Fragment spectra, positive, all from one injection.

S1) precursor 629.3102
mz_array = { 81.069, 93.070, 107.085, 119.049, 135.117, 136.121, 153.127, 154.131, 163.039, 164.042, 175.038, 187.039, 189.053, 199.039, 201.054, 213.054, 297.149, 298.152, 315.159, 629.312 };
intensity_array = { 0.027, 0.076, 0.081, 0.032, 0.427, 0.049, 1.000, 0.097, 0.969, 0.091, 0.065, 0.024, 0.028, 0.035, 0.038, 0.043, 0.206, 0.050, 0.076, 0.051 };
Ion formula C38H45O8+; adduct and structure open. Elutes at 6.1 min.
Peak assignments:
  93.070 = C7H9+
  107.085 = C8H11+
  135.117 = C10H15+
  153.127 = C10H17O+
  163.039 = C9H7O3+
  175.038 = C10H7O3+
  213.054 = C13H9O3+
  297.149 = C19H21O3+
  315.159 = C19H23O4+
  629.312 = precursor

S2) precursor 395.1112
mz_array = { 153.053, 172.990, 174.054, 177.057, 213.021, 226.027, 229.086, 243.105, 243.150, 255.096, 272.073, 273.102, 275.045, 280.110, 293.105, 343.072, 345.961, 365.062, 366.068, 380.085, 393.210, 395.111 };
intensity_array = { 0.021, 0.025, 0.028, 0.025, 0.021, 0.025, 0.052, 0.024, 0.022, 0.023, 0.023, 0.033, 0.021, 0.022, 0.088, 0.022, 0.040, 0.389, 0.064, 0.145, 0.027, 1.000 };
Ion formula C20H20NaO7+; adduct and structure open. Elutes at 5.7 min.
Peak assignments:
  153.053 = C6H10NaO3+
  229.086 = C14H13O3+
  365.062 = C18H14NaO7+ (C2H6 lost)
  395.111 = precursor

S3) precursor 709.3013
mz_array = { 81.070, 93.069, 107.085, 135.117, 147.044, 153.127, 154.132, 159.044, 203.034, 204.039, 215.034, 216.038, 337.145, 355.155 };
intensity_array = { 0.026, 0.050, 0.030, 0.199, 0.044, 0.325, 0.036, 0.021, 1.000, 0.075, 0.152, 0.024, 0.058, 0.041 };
Ion formula C42H45O10+; adduct and structure open. Class: Coumarins and derivatives. Elutes at 6.6 min.
Peak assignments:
  93.069 = C7H9+
  135.117 = C10H15+
  147.044 = C9H7O2+
  153.127 = C10H17O+
  203.034 = C11H7O4+
  215.034 = C12H7O4+
  355.155 = C21H23O5+
Structure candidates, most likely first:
  0.25 Epoxybergamottin, CC(=CCOc1c2ccoc2cc2oc(=O)ccc12)CCC1OC1(C)C as [2M+H]+
  0.13 Lansiumarin C, C=C(C)C(O)CCC(C)=CCOc1c2occc2cc2ccc(=O)oc12 as [2M+H]+
  0.10 C=C(C)C(CCC(C)=CCOc1c2ccoc2cc2oc(=O)ccc12)OC(C)(C)C(O)CCC(C)=CCOc1c2ccoc2cc2oc(=O)ccc12 as [M+H]+
  0.06 CC(=CCOc1c2c(cc3occc13)OC1(C=C2)OC(CCC(C)=CCOc2c3ccoc3cc3oc(=O)ccc23)C(C)(C)O1)CCC1OC1(C)C as [M+H]+
  0.06 CC(=CCOc1c2occc2cc2ccc(=O)oc12)CCC1OC1(C)C as [2M+H]+
  0.40 something else

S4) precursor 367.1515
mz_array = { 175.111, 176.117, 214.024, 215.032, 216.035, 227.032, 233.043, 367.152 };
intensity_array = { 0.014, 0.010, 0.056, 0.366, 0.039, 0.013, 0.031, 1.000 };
Likely formula C20H24O5 ([M+Na]+, ion C20H24NaO5+). Class: Coumarins and derivatives. Elutes at 5.6 min.
Peak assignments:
  214.024 = C10H7NaO4+•
  215.032 = C10H8NaO4+
  233.043 = C10H10NaO5+
  367.152 = precursor
Structure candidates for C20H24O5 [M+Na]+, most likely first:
  0.08 COc1cc2ccc(=O)oc2cc1OCC=C(C)CCC=C(C)CO
  0.04 C=C(C)C(O)CCC(C)=CCOc1cc2oc(=O)ccc2cc1OC
  0.03 COc1c(OCC=C(C)CCC2OC2(C)C)ccc2ccc(=O)oc12
  0.85 something else

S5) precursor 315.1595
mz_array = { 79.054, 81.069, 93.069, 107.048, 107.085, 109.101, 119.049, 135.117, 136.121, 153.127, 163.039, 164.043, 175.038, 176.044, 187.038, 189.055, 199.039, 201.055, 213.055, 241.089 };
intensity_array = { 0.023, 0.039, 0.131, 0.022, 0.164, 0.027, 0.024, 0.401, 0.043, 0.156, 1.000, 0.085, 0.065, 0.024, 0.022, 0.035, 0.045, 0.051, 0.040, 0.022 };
Likely formula C19H22O4 ([M+H]+, ion C19H23O4+). Elutes at 6.2 min.
Peak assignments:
  93.069 = C7H9+
  107.085 = C8H11+
  135.117 = C10H15+
  153.127 = C10H17O+
  163.039 = C9H7O3+
  175.038 = C10H7O3+
  199.039 = C12H7O3+
  201.055 = C12H9O3+
Structure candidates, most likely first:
  0.07 CC(=CCOc1ccc2ccc(=O)oc2c1)CCC1OC1(C)C as [M+H]+
  0.07 Marmin, CC(=CCOc1ccc2ccc(=O)oc2c1)CCC(O)C(C)(C)O as [M+H-H2O]+
  0.06 C=C(C)C(O)CCC(C)=CCOc1ccc2ccc(=O)oc2c1 as [M+H]+
  0.03 7-(8-hydroxy-3,7-dimethylocta-2,6-dienoxy)chromen-2-one, CC(=CCCC(C)=CCOc1ccc2ccc(=O)oc2c1)CO as [M+H]+
  0.77 something else

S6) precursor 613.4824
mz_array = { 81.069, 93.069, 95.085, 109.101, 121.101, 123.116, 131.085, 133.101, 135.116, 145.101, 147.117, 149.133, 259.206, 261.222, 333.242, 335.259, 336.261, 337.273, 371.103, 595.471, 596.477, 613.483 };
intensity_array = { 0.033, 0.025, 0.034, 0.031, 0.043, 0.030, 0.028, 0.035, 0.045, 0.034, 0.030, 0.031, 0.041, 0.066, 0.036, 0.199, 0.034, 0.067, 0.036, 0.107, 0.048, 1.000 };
Ion formula C39H65O5+; adduct and structure open. Class: Glycerolipids. Elutes at 11.0 min.
Peak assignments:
  93.069 = C7H9+
  95.085 = C7H11+
  109.101 = C8H13+
  121.101 = C9H13+
  123.116 = C9H15+
  131.085 = C10H11+
  133.101 = C10H13+
  135.116 = C10H15+
  145.101 = C11H13+
  147.117 = C11H15+
  259.206 = C18H27O+
  261.222 = C18H29O+
  333.242 = C21H33O3+
  335.259 = C21H35O3+
  337.273 = C21H37O3+
  595.471 = C39H63O4+ (H2O lost)
  613.483 = precursor

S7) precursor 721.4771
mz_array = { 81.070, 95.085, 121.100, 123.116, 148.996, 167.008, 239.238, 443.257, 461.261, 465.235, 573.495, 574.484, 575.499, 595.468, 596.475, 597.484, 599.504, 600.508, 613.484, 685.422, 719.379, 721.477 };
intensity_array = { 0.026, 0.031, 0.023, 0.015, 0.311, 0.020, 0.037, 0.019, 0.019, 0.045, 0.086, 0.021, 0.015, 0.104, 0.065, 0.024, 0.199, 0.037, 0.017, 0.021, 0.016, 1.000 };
Likely formula C39H71O8P ([M+Na]+, ion C39H71NaO8P+). Class: Glycerophospholipids. Elutes at 13.8 min.
Peak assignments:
  81.070 = C6H9+
  95.085 = C7H11+
  121.100 = C9H13+
  148.996 = C2H7NaO4P+
  167.008 = C2H9NaO5P+
  443.257 = C23H40O6P+
  597.484 = C37H66NaO4+
  613.484 = C39H65O5+
  721.477 = precursor
Structure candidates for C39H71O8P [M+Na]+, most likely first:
  0.30 CCC=CCC=CCC=CCCCCCCCC(=O)OC(COC(=O)CCCCCCCCCCCCCCC)COP(=O)(O)OCC
  0.06 CCC=CCC=CCC=CCCCCCCCC(=O)OCC(COP(=O)(O)OCC)OC(=O)CCCCCCCCCCCCCCC (in silico)
  0.05 CCCCC=CCCCCCCCC(=O)OCC(COP(=O)(O)OCC)OC(=O)CCCCCCCCCC=CCC=CCCCCC
  0.59 something else

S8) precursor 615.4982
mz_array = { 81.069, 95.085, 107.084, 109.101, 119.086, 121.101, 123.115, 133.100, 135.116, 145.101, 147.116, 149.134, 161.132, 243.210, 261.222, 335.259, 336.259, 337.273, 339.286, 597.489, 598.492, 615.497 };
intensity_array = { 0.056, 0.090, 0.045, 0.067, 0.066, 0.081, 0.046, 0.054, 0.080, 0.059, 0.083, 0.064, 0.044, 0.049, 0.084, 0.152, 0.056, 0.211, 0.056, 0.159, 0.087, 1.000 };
Ion formula C39H67O5+; adduct and structure open. Class: Glycerolipids. Elutes at 12.4 min.
Peak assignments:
  95.085 = C7H11+
  109.101 = C8H13+
  119.086 = C9H11+
  121.101 = C9H13+
  135.116 = C10H15+
  145.101 = C11H13+
  147.116 = C11H15+
  161.132 = C12H17+
  243.210 = C18H27+
  261.222 = C18H29O+
  335.259 = C21H35O3+
  337.273 = C21H37O3+
  597.489 = C39H65O4+ (H2O lost)
  615.497 = precursor

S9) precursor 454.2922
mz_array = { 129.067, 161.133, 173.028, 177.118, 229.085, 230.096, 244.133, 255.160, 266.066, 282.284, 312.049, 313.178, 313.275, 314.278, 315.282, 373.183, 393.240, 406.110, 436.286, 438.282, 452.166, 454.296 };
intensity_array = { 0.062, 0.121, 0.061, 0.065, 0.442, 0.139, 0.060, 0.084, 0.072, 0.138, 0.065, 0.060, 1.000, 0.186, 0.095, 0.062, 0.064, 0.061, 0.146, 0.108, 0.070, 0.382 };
[M+H]+ of LPE 16:0, C21H44NO7P (rule-based lipid annotation). The spectrum gives chain length, not branching or attachment site. Elutes at 7.1 min.
Peak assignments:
  161.133 = C12H17+
  244.133 = C15H18NO2+
  313.178 = C13H30O6P+
  313.275 = C19H37O3+
  393.240 = C19H38O6P+ (C2H7NO lost)
  454.296 = precursor

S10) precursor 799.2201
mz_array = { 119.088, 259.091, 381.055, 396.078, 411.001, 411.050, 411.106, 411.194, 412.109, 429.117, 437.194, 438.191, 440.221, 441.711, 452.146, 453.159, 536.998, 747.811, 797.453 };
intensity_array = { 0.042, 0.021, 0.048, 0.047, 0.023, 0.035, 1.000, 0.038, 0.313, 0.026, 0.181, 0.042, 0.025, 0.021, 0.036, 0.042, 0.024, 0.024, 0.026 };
Ion formula C40H40NaO16+; adduct and structure open. Elutes at 6.0 min.

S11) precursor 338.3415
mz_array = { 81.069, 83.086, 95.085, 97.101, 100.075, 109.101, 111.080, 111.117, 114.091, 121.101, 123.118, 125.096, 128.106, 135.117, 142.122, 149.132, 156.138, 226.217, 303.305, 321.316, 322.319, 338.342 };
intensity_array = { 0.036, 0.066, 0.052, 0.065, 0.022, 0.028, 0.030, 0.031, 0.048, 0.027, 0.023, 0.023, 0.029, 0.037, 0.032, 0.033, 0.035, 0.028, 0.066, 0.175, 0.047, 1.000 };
Ion formula C22H44NO+; adduct and structure open. Class: Fatty Acyls. Elutes at 11.2 min.
Peak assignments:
  81.069 = C6H9+
  83.086 = C6H11+
  95.085 = C7H11+
  97.101 = C7H13+
  109.101 = C8H13+
  111.080 = C7H11O+
  111.117 = C8H15+
  114.091 = C6H12NO+
  121.101 = C9H13+
  125.096 = C8H13O+
  135.117 = C10H15+
  142.122 = C8H16NO+
  149.132 = C11H17+
  156.138 = C9H18NO+
  226.217 = C14H28NO+
  303.305 = C22H39+ (H2O + NH3 lost)
  321.316 = C22H41O+ (NH3 lost)
  338.342 = precursor

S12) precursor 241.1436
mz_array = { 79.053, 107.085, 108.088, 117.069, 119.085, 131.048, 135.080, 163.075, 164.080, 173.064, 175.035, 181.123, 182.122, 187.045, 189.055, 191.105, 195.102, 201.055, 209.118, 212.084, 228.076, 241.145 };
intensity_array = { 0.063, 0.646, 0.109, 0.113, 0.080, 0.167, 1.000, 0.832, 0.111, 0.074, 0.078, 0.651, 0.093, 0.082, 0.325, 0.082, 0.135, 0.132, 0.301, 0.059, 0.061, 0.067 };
Likely formula C13H20O4 ([M+H]+, ion C13H21O4+). Elutes at 5.6 min.
Peak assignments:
  107.085 = C8H11+
  117.069 = C9H9+
  119.085 = C9H11+
  135.080 = C9H11O+
  163.075 = C10H11O2+ (C3H10O2 lost)
  181.123 = C11H17O2+ (C2H4O2 lost)
  195.102 = C11H15O3+ (C2H6O lost)
  209.118 = C12H17O3+ (CH4O lost)
  241.145 = precursor

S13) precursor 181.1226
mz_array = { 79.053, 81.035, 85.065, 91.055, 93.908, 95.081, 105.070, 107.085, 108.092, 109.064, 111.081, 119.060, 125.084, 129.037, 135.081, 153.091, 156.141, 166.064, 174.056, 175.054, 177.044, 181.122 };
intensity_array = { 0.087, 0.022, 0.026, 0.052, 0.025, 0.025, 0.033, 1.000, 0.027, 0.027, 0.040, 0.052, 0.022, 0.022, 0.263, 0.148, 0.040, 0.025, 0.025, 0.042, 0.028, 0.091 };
Ion formula C11H17O2+; adduct and structure open. Elutes at 5.6 min.
Peak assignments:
  79.053 = C6H7+
  91.055 = C7H7+ (C4H10O2 lost)
  107.085 = C8H11+ (C3H6O2 lost)
  135.081 = C9H11O+ (C2H6O lost)
  153.091 = C9H13O2+ (C2H4 lost)
  181.122 = precursor

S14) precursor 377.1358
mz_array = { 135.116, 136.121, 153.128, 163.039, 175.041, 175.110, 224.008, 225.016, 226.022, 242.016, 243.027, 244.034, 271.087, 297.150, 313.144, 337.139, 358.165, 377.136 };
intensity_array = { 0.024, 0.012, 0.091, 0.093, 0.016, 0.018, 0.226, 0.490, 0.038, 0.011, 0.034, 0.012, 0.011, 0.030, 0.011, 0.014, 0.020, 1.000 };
Likely formula C21H22O5 ([M+Na]+, ion C21H22NaO5+). Class: Coumarins and derivatives. Elutes at 6.2 min.
Peak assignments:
  135.116 = C10H15+
  153.128 = C10H17O+
  163.039 = C9H7O3+
  225.016 = C11H6NaO4+
  243.027 = C11H8NaO5+
  297.150 = C19H21O3+ (C2HNaO2 lost)
  377.136 = precursor
Structure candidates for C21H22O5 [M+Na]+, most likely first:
  0.07 CC(=CCOc1c2occc2cc2ccc(=O)oc12)CCC1OC1(C)C
  0.07 Epoxybergamottin, CC(=CCOc1c2ccoc2cc2oc(=O)ccc12)CCC1OC1(C)C
  0.05 Lansiumarin C, C=C(C)C(O)CCC(C)=CCOc1c2occc2cc2ccc(=O)oc12
  0.03 CC(=CCOc1c2occc2cc2ccc(=O)oc12)CCCC1(C)CO1
  0.03 CC=C(COc1c2ccoc2cc2oc(=O)ccc12)CC(O)C=C(C)C
  0.75 something else

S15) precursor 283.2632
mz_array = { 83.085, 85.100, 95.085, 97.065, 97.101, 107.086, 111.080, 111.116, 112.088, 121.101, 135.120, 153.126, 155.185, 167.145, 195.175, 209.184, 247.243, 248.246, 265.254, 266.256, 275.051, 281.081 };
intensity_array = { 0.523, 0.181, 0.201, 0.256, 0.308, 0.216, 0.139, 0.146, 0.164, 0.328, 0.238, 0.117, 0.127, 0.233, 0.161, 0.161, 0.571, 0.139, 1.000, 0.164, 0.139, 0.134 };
Ion formula C18H35O2+; adduct and structure open. Elutes at 10.1 min.
Peak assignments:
  83.085 = C6H11+
  85.100 = C6H13+
  95.085 = C7H11+
  97.065 = C6H9O+
  97.101 = C7H13+
  107.086 = C8H11+
  111.080 = C7H11O+
  121.101 = C9H13+
  195.175 = C13H23O+ (C5H12O lost)
  247.243 = C18H31+ (2 H2O lost)
  265.254 = C18H33O+ (H2O lost)

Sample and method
Sample origin: Citrus sinensis
Acquired on: maXis 4G
Preparation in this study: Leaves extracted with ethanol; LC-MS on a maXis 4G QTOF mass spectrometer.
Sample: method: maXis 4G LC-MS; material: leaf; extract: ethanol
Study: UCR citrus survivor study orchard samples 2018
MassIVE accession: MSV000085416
